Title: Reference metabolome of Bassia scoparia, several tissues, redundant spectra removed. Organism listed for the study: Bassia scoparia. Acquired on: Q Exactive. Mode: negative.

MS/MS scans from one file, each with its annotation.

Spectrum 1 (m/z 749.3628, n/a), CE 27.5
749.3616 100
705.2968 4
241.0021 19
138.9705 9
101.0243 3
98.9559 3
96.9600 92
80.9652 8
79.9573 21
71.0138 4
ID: Not annotated.

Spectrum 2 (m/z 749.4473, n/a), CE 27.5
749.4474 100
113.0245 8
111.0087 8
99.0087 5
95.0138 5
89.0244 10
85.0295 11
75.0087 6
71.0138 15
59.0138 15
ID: Likely formula C41H66O12 ([M-H]-, ion C41H65O12-). (p = 0.99).
Annotated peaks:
- 749.4474 C41H65O12- precursor
- 113.0245 C5H5O3-
- 111.0087 C5H3O3-
- 99.0087 C4H3O3-
- 95.0138 C5H3O2-
- 89.0244 C3H5O3-
- 85.0295 C4H5O2-
- 75.0087 C2H3O3-
- 71.0138 C3H3O2-
- 59.0138 C2H3O2-

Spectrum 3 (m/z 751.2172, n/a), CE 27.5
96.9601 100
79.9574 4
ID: Not annotated.

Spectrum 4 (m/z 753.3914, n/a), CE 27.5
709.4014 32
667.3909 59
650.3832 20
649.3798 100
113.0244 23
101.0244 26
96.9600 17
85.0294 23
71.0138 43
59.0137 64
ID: Likely formula C35H62O17 ([M-H]-, ion C35H61O17-). (p = 0.93).
Annotated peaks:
- 709.4014 C34H61O15- (CO2 lost)
- 667.3909 C32H59O14- (C3H2O3 lost)
- 649.3798 C32H57O13-
- 113.0244 C5H5O3-
- 101.0244 C4H5O3-
- 85.0294 C4H5O2-
- 71.0138 C3H3O2-
- 59.0137 C2H3O2-

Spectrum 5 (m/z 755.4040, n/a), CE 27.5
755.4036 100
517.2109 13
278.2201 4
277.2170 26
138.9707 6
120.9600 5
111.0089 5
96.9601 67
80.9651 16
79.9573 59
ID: Unassigned.

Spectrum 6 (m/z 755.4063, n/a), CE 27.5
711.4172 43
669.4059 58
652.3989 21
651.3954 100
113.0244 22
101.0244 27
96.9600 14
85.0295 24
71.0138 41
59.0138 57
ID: Likely formula C35H64O17 ([M-H]-, ion C35H63O17-). (p = 0.93).
Annotated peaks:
- 711.4172 C34H63O15- (CO2 lost)
- 669.4059 C32H61O14- (C3H2O3 lost)
- 651.3954 C32H59O13-
- 113.0244 C5H5O3-
- 101.0244 C4H5O3-
- 85.0295 C4H5O2-
- 71.0138 C3H3O2-
- 59.0138 C2H3O2-

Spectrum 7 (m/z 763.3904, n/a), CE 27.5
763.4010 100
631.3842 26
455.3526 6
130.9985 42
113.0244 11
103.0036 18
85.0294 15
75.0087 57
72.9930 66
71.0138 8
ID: Composition C40H59O14-; not identified further. (p = 0.99).
Annotated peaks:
- 763.4010 C40H59O14- precursor
- 455.3526 C30H47O3-
- 130.9985 C4H3O5-
- 113.0244 C5H5O3-
- 103.0036 C3H3O4-
- 85.0294 C4H5O2-
- 75.0087 C2H3O3-
- 72.9930 C2HO3-
- 71.0138 C3H3O2-

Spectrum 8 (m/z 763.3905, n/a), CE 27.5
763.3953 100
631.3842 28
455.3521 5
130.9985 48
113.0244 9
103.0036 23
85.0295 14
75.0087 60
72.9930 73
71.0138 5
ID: Composition C40H59O14-; not identified further. (p = 0.99).
Annotated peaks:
- 763.3953 C40H59O14- precursor
- 130.9985 C4H3O5-
- 113.0244 C5H5O3-
- 103.0036 C3H3O4-
- 85.0295 C4H5O2-
- 75.0087 C2H3O3-
- 72.9930 C2HO3-
- 71.0138 C3H3O2-

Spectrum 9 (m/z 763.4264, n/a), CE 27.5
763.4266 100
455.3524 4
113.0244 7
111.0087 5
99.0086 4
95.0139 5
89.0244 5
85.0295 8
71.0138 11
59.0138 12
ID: Level 2: Momordin Ic | C41H64O13 | [M-H]- | CC1(C)CCC2(C(=O)O)CCC3(C)C(=CCC4C5(C)CCC(OC6OC(C(=O)O)C(O)C(OC7OCC(O)C(O)C7O)C6O)C(C)(C)C5CCC43C)C2C1 A positional isomer or stereoisomer could give the same spectrum.
Annotated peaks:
- 763.4266 C41H63O13- precursor
- 113.0244 C5H5O3-
- 111.0087 C5H3O3-
- 99.0086 C4H3O3-
- 95.0139 C5H3O2-
- 89.0244 C3H5O3-
- 85.0295 C4H5O2-
- 71.0138 C3H3O2-
- 59.0138 C2H3O2-

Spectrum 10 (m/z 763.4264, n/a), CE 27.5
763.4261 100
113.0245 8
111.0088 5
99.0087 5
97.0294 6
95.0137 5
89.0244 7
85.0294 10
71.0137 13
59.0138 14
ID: Level 2: Momordin Ic | C41H64O13 | [M-H]- | CC1(C)CCC2(C(=O)O)CCC3(C)C(=CCC4C5(C)CCC(OC6OC(C(=O)O)C(O)C(OC7OCC(O)C(O)C7O)C6O)C(C)(C)C5CCC43C)C2C1 Stereochemistry is not determined.
Annotated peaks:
- 763.4261 C41H63O13- precursor
- 113.0245 C5H5O3-
- 111.0088 C5H3O3-
- 99.0087 C4H3O3-
- 97.0294 C5H5O2-
- 95.0137 C5H3O2-
- 89.0244 C3H5O3-
- 85.0294 C4H5O2-
- 71.0137 C3H3O2-
- 59.0138 C2H3O2-

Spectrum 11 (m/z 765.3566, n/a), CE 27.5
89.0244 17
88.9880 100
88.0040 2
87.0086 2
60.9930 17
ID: No confident match or formula.

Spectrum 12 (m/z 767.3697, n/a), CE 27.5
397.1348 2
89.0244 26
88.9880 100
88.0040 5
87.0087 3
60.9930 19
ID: Unassigned.

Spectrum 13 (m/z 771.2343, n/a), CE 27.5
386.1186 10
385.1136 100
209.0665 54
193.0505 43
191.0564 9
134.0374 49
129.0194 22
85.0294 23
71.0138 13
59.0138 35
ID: Composition C34H43O20-; not identified further. (p = 0.99).
Annotated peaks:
- 385.1136 C17H21O10-
- 209.0665 C7H13O7-
- 193.0505 C10H9O4-
- 191.0564 C7H11O6-
- 134.0374 C8H6O2-•
- 129.0194 C5H5O4-
- 85.0294 C4H5O2-
- 71.0138 C3H3O2-
- 59.0138 C2H3O2-

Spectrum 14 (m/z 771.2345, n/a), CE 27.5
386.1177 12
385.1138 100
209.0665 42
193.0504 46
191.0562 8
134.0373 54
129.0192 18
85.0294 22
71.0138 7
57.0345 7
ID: Composition C34H43O20-; not identified further. (p = 0.99).
Annotated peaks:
- 385.1138 C17H21O10-
- 209.0665 C7H13O7-
- 193.0504 C10H9O4-
- 191.0562 C7H11O6-
- 134.0373 C8H6O2-•
- 129.0192 C5H5O4-
- 85.0294 C4H5O2-
- 71.0138 C3H3O2-
- 57.0345 C3H5O-

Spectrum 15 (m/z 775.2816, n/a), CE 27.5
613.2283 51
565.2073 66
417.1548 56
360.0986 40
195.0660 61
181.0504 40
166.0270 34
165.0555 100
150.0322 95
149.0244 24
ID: Likely formula C38H48O17 ([M-H]-, ion C38H47O17-). (p = 0.98).
Annotated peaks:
- 613.2283 C32H37O12-
- 565.2073 C31H33O10-
- 195.0660 C10H11O4-
- 181.0504 C9H9O4-
- 166.0270 C8H6O4-•
- 165.0555 C9H9O3-
- 150.0322 C8H6O3-•
- 149.0244 C8H5O3-

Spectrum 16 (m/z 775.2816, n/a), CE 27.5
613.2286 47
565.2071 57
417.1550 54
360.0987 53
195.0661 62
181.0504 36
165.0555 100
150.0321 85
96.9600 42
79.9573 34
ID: Likely formula C38H48O17 ([M-H]-, ion C38H47O17-). Likely class: Lignan glycosides. (p = 0.97).
Annotated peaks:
- 613.2286 C32H37O12-
- 417.1550 C22H25O8-
- 195.0661 C10H11O4-
- 181.0504 C9H9O4-
- 165.0555 C9H9O3-
- 150.0321 C8H6O3-•

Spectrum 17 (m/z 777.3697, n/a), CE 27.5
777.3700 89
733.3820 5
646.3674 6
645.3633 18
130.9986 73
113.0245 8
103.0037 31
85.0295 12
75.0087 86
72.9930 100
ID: Likely formula C40H58O15 ([M-H]-, ion C40H57O15-). (p = 0.97).
Annotated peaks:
- 777.3700 C40H57O15- precursor
- 733.3820 C39H57O13- (CO2 lost)
- 130.9986 C4H3O5-
- 113.0245 C5H5O3-
- 103.0037 C3H3O4-
- 85.0295 C4H5O2-
- 75.0087 C2H3O3-
- 72.9930 C2HO3-

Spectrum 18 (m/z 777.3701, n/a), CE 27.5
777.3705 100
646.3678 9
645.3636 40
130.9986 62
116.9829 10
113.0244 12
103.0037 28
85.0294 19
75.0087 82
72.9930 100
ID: Composition C40H57O15-; not identified further. (p = 0.99).
Annotated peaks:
- 777.3705 C40H57O15- precursor
- 645.3636 C36H53O10-
- 130.9986 C4H3O5-
- 116.9829 C3HO5-
- 113.0244 C5H5O3-
- 103.0037 C3H3O4-
- 85.0294 C4H5O2-
- 75.0087 C2H3O3-
- 72.9930 C2HO3-

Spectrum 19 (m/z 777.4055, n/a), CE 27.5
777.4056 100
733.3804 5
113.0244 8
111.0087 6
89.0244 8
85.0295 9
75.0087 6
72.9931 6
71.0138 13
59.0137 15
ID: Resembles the [M-H]- spectrum of Momordin Ic (CC1(C)CCC2(C(=O)O)CCC3(C)C(=CCC4C5(C)CCC(OC6OC(C(=O)O)C(O)C(OC7OCC(O)C(O)C7O)C6O)C(C)(C)C5CCC43C)C2C1, m/z 763.4274); the precursor differs by +O -H2. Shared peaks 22, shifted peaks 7. Likely C41H62O14, observed as [M-H]-. Probably CH2 oxidized to a carbonyl; the site is not known. The scaffold is a hypothesis.
Annotated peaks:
- 777.4056 C41H61O14- precursor
- 113.0244 C5H5O3-
- 111.0087 C5H3O3-
- 89.0244 C3H5O3-
- 85.0295 C4H5O2-
- 75.0087 C2H3O3-
- 72.9931 C2HO3-
- 71.0138 C3H3O2-
- 59.0137 C2H3O2-

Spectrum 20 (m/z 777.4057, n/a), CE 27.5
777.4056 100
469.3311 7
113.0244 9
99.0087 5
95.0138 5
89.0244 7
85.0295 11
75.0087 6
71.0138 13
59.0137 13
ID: Level 3: related to the [M-H]- ion of Momordin Ic, CC1(C)CCC2(C(=O)O)CCC3(C)C(=CCC4C5(C)CCC(OC6OC(C(=O)O)C(O)C(OC7OCC(O)C(O)C7O)C6O)C(C)(C)C5CCC43C)C2C1, with +O -H2 (+13.9793 Da). (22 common, 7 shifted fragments) So [M-H]- of C41H62O14. Likely change: CH2 oxidized to a carbonyl.
Annotated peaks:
- 777.4056 C41H61O14- precursor
- 113.0244 C5H5O3-
- 99.0087 C4H3O3-
- 95.0138 C5H3O2-
- 89.0244 C3H5O3-
- 85.0295 C4H5O2-
- 75.0087 C2H3O3-
- 71.0138 C3H3O2-
- 59.0137 C2H3O2-

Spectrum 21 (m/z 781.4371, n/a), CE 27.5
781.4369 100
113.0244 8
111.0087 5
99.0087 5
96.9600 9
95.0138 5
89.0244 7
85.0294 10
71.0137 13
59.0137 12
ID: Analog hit: Momordin Ic | CC1(C)CCC2(C(=O)O)CCC3(C)C(=CCC4C5(C)CCC(OC6OC(C(=O)O)C(O)C(OC7OCC(O)C(O)C7O)C6O)C(C)(C)C5CCC43C)C2C1 | [M-H]- | delta +18.0106 | +H2O. (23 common, 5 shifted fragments) That gives C41H65O14-. Suggests water added: a hydrated form, or a less dehydrated ion of the same compound.
Annotated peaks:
- 781.4369 C41H65O14- precursor
- 113.0244 C5H5O3-
- 111.0087 C5H3O3-
- 99.0087 C4H3O3-
- 95.0138 C5H3O2-
- 89.0244 C3H5O3-
- 85.0294 C4H5O2-
- 71.0137 C3H3O2-
- 59.0137 C2H3O2-

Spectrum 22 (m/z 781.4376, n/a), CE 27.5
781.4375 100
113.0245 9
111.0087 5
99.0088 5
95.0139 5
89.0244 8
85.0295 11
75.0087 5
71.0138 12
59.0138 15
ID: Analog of Momordin Ic (CC1(C)CCC2(C(=O)O)CCC3(C)C(=CCC4C5(C)CCC(OC6OC(C(=O)O)C(O)C(OC7OCC(O)C(O)C7O)C6O)C(C)(C)C5CCC43C)C2C1); mass difference +18.0106, +H2O. 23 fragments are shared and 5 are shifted. That gives C41H65O14-. Suggests water added: a hydrated form, or a less dehydrated ion of the same compound.
Annotated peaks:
- 781.4375 C41H65O14- precursor
- 113.0245 C5H5O3-
- 111.0087 C5H3O3-
- 99.0088 C4H3O3-
- 95.0139 C5H3O2-
- 89.0244 C3H5O3-
- 85.0295 C4H5O2-
- 75.0087 C2H3O3-
- 71.0138 C3H3O2-
- 59.0138 C2H3O2-

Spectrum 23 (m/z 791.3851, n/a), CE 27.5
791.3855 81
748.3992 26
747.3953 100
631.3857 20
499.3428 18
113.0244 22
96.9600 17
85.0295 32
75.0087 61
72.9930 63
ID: Likely formula C41H60O15 ([M-H]-, ion C41H59O15-). (p = 0.95).
Structure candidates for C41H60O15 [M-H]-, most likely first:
- Betavulgaroside II, CC1(C)CCC2(C(=O)O)CCC3(C)C(=CCC4C5(C)CCC(OC6OC(C(=O)O)C7OC(O)(C(=O)O)C(OCC(=O)O)OC7C6O)C(C)(C)C5CCC43C)C2C1 (11%)
- other (89%)
Annotated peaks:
- 791.3855 C41H59O15- precursor
- 747.3953 C40H59O13- (CO2 lost)
- 631.3857 C36H55O9-
- 499.3428 C31H47O5-
- 113.0244 C5H5O3-
- 85.0295 C4H5O2-
- 75.0087 C2H3O3-
- 72.9930 C2HO3-

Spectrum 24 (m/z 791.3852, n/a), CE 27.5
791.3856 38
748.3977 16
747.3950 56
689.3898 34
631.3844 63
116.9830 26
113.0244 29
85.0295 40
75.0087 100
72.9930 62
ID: Likely formula C41H60O15 ([M-H]-, ion C41H59O15-). (p = 0.98).
Structure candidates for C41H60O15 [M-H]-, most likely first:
- Betavulgaroside II, CC1(C)CCC2(C(=O)O)CCC3(C)C(=CCC4C5(C)CCC(OC6OC(C(=O)O)C7OC(O)(C(=O)O)C(OCC(=O)O)OC7C6O)C(C)(C)C5CCC43C)C2C1 (11%)
- other (89%)
Annotated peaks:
- 791.3856 C41H59O15- precursor
- 689.3898 C38H57O11-
- 631.3844 C36H55O9-
- 116.9830 C3HO5-
- 113.0244 C5H5O3-
- 85.0295 C4H5O2-
- 75.0087 C2H3O3-
- 72.9930 C2HO3-

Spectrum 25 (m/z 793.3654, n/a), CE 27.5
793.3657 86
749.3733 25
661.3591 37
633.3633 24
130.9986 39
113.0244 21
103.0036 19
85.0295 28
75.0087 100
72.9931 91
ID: Composition C40H57O16-; not identified further. (p = 0.96).
Annotated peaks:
- 793.3657 C40H57O16- precursor
- 661.3591 C36H53O11-
- 130.9986 C4H3O5-
- 113.0244 C5H5O3-
- 103.0036 C3H3O4-
- 85.0295 C4H5O2-
- 75.0087 C2H3O3-
- 72.9931 C2HO3-

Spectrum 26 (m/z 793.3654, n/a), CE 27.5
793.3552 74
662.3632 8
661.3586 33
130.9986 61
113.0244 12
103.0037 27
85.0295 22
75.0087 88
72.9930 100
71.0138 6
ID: Composition C40H57O16-; not identified further. (p = 0.96).
Annotated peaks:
- 661.3586 C36H53O11-
- 130.9986 C4H3O5-
- 113.0244 C5H5O3-
- 103.0037 C3H3O4-
- 85.0295 C4H5O2-
- 75.0087 C2H3O3-
- 72.9930 C2HO3-
- 71.0138 C3H3O2-

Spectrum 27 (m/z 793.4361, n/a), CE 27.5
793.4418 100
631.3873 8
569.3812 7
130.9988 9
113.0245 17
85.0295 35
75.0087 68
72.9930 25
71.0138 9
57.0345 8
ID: Formula C42H66O14, ion [M-H]-. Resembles Wedelin (CC1(C)CCC2(C(=O)OC3OC(CO)C(O)C(O)C3O)CCC3(C)C(=CCC4C5(C)CCC(OC6OC(C(=O)O)C(O)C(O)C6O)C(C)(C)C5CCC43C)C2C1) but not peak for peak; possibly an isomer.
Annotated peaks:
- 793.4418 C42H65O14- precursor
- 113.0245 C5H5O3-
- 85.0295 C4H5O2-
- 75.0087 C2H3O3-
- 72.9930 C2HO3-
- 71.0138 C3H3O2-
- 57.0345 C3H5O-

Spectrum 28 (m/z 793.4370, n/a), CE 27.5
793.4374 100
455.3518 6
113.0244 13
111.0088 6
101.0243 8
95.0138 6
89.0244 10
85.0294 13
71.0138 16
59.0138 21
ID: Level 2: Olean-12-en-28-oic acid, 3-[(3-O-beta-D-glucopyranosyl-beta-D-glucopyranuronosyl)oxy]-, (3beta)- | C42H66O14 | [M-H]- | CC1(C)CCC2(C(=O)O)CCC3(C)C(=CCC4C5(C)CCC(OC6OC(C(=O)O)C(O)C(OC7OC(CO)C(O)C(O)C7O)C6O)C(C)(C)C5CCC43C)C2C1 The isomer Zingibroside R1 (CC1(C)CCC2(C(=O)O)CCC3(C)C(=CCC4C5(C)CCC(OC6OC(C(=O)O)C(O)C(O)C6OC6OC(CO)C(O)C(O)C6O)C(C)(C)C5CCC43C)C2C1) fits about as well.
Annotated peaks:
- 793.4374 C42H65O14- precursor
- 113.0244 C5H5O3-
- 111.0088 C5H3O3-
- 101.0243 C4H5O3-
- 95.0138 C5H3O2-
- 89.0244 C3H5O3-
- 85.0294 C4H5O2-
- 71.0138 C3H3O2-
- 59.0138 C2H3O2-

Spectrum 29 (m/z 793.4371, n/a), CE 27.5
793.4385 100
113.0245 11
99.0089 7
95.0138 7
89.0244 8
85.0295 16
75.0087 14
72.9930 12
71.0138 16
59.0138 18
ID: [M-H]- of C42H66O14. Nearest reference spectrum Olean-12-en-28-oic acid, 3-[(3-O-beta-D-glucopyranosyl-beta-D-glucopyranuronosyl)oxy]-, (3beta)-, CC1(C)CCC2(C(=O)O)CCC3(C)C(=CCC4C5(C)CCC(OC6OC(C(=O)O)C(O)C(OC7OC(CO)C(O)C(O)C7O)C6O)C(C)(C)C5CCC43C)C2C1; the fit is partial, so an isomer is as likely. Ambiguous: Zingibroside R1 (CC1(C)CCC2(C(=O)O)CCC3(C)C(=CCC4C5(C)CCC(OC6OC(C(=O)O)C(O)C(O)C6OC6OC(CO)C(O)C(O)C6O)C(C)(C)C5CCC43C)C2C1) fits too.
Annotated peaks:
- 793.4385 C42H65O14- precursor
- 113.0245 C5H5O3-
- 99.0089 C4H3O3-
- 95.0138 C5H3O2-
- 89.0244 C3H5O3-
- 85.0295 C4H5O2-
- 75.0087 C2H3O3-
- 71.0138 C3H3O2-
- 59.0138 C2H3O2-

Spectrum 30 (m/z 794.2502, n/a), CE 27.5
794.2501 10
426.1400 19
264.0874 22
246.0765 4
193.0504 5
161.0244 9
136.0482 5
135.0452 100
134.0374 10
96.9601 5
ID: Not annotated.
